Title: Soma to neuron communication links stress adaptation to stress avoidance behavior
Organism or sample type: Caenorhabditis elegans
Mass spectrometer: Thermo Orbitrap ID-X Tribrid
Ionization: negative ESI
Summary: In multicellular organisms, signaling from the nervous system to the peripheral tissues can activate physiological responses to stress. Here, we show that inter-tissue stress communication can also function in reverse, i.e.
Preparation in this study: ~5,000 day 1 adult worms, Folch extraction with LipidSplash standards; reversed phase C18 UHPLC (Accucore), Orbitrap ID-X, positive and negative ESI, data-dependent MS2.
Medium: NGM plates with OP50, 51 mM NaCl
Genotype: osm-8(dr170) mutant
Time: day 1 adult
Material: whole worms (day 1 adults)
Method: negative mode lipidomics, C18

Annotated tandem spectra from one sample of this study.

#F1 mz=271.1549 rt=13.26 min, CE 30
57.031	62
57.035	72 [C3H5O-]
59.014	100 [C2H3O2-]
87.009	90 [C3H3O3-]
167.106	56
183.104	67 [C10H15O3- (loss of C4H8O2)]
213.150	86 [C12H21O3- (loss of C2H2O2)]
271.156	71 [precursor]
Annotation: Ion formula C14H23O5-; adduct and structure open.

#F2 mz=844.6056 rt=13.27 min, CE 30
281.249	100 [C18H33O2-]
282.252	7
506.325	4 [C25H49NO7P-]
770.571	18 [C43H81NO8P- (loss of C3H6O2)]
771.574	3
Annotation: Head-group and chain ions give phosphatidylcholine: PC 18:1_18:1, C44H84NO8P, [M+CH3COO]-. Chain lengths come from the fragments; sn-positions and double-bond positions are open.

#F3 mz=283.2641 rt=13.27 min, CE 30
59.014	1 [C2H3O2-]
83.050	1 [C5H7O-]
99.045	1 [C5H7O2-]
239.167	1
239.202	1 [C15H27O2- (loss of C3H8)]
270.071	1
283.264	100 [precursor]
Annotation: Ion formula C18H35O2-; adduct and structure open.

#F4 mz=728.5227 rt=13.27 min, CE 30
140.012	10 [C2H7NO4P-]
196.037	6 [C5H11NO5P-]
253.217	55 [C16H29O2-]
267.233	92 [C17H31O2-]
268.235	7
269.249	35 [C17H33O2-]
279.233	100 [C18H31O2-]
280.237	6
281.249	81 [C18H33O2-]
282.252	5
295.264	22 [C19H35O2-]
466.295	3
728.521	23 [precursor]
Annotation: Level 3: PE 35:2 | C40H76NO8P | [M-H]-. Only the total of carbons and double bonds is known.

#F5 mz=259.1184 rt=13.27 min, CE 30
57.035	14 [C3H5O-]
59.014	84 [C2H3O2-]
87.009	96 [C3H3O3-]
97.066	12 [C6H9O-]
99.045	24 [C5H7O2-]
111.081	19 [C7H11O-]
117.854	13
128.067	12
143.071	20 [C7H11O3-]
259.119	100 [precursor]
Annotation: Ion formula C12H19O6-; adduct and structure open.

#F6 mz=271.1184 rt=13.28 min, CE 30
57.034	13 [C3H5O-]
59.014	23 [C2H3O2-]
79.049	14
87.009	35 [C3H3O3-]
271.120	100 [precursor]
Annotation: Ion formula C13H19O6-; adduct and structure open.

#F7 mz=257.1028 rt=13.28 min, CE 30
87.009	43 [C3H3O3-]
97.066	59 [C6H9O-]
153.092	44 [C9H13O2-]
197.082	52 [C10H13O4- (loss of C2H4O2)]
257.104	100 [precursor]
Annotation: Ion formula C12H17O6-; adduct and structure open.

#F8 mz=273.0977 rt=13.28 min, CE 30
59.014	100 [C2H3O2-]
63.029	23
66.065	15
73.030	17 [C3H5O2-]
87.009	60 [C3H3O3-]
169.087	26 [C9H13O3-]
213.077	82 [C10H13O5- (loss of C2H4O2)]
273.099	44 [precursor]
Annotation: Ion formula C12H17O7-; adduct and structure open.

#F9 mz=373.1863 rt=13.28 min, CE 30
59.014	100 [C2H3O2-]
87.009	21 [C3H3O3-]
99.100	13
373.185	16 [precursor]
Annotation: Ion formula C18H29O8-; adduct and structure open.

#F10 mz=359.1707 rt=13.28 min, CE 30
59.014	100 [C2H3O2-]
61.078	10
87.009	13 [C3H3O3-]
306.000	12
325.987	12
Annotation: Ion formula C17H27O8-; adduct and structure open.

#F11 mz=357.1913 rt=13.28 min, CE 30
53.985	21
59.014	100 [C2H3O2-]
87.009	54 [C3H3O3-]
143.071	37 [C7H11O3-]
150.863	23
236.178	24 [C15H24O2-•]
240.869	23
338.105	22
357.190	60 [precursor]
Annotation: Ion formula C18H29O7-; adduct and structure open.

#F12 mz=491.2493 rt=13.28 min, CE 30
57.035	58 [C3H5O-]
59.014	100 [C2H3O2-]
87.009	61 [C3H3O3-]
97.065	46 [C6H9O-]
214.772	47
Annotation: Ion formula C23H39O11-; adduct and structure open. Another ion of the same compound would help confirm this.

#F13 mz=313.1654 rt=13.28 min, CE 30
59.014	100 [C2H3O2-]
87.009	37 [C3H3O3-]
91.022	17
243.162	17
313.166	37 [precursor]
Annotation: Ion formula C16H25O6-; adduct and structure open.

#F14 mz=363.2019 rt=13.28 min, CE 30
58.013	27
59.014	100 [C2H3O2-]
73.030	39 [C3H5O2-]
178.805	24
Annotation: Ion formula C17H31O8-; adduct and structure open.

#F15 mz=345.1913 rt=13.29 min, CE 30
57.035	14 [C3H5O-]
59.014	100 [C2H3O2-]
87.009	25 [C3H3O3-]
102.007	15
113.061	20 [C6H9O2-]
334.995	16
Annotation: Ion formula C17H29O7-; adduct and structure open.

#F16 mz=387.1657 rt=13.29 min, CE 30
59.014	100 [C2H3O2-]
87.009	29 [C3H3O3-]
94.871	19
110.147	17
143.071	33 [C7H11O3-]
273.071	19
Annotation: Ion formula C18H27O9-; adduct and structure open.

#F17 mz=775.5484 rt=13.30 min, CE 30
97.952	3
104.121	3
152.996	7 [C3H6O5P-]
246.998	4
279.233	4
281.249	43 [C18H33O2-]
282.251	4
283.264	100 [C18H35O2-]
284.270	7
408.683	4
417.239	4
775.547	38 [precursor]
Annotation: Lipid: PG 18:0_18:1 (C42H81O10P, [M-H]-).

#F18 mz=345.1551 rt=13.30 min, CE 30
57.035	17 [C3H5O-]
59.014	100 [C2H3O2-]
87.009	20 [C3H3O3-]
113.061	14 [C6H9O2-]
345.155	34 [precursor]
Annotation: Ion formula C16H25O8-; adduct and structure open.

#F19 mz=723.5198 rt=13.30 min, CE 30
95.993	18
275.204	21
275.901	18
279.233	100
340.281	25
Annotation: Unassigned.

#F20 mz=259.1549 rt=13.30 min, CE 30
51.027	14
59.014	65 [C2H3O2-]
73.029	16 [C3H5O2-]
87.009	100 [C3H3O3-]
99.045	19 [C5H7O2-]
113.062	15 [C6H9O2-]
142.101	15
143.072	29 [C7H11O3-]
259.156	49 [precursor]
Annotation: Ion formula C13H23O5-; adduct and structure open.
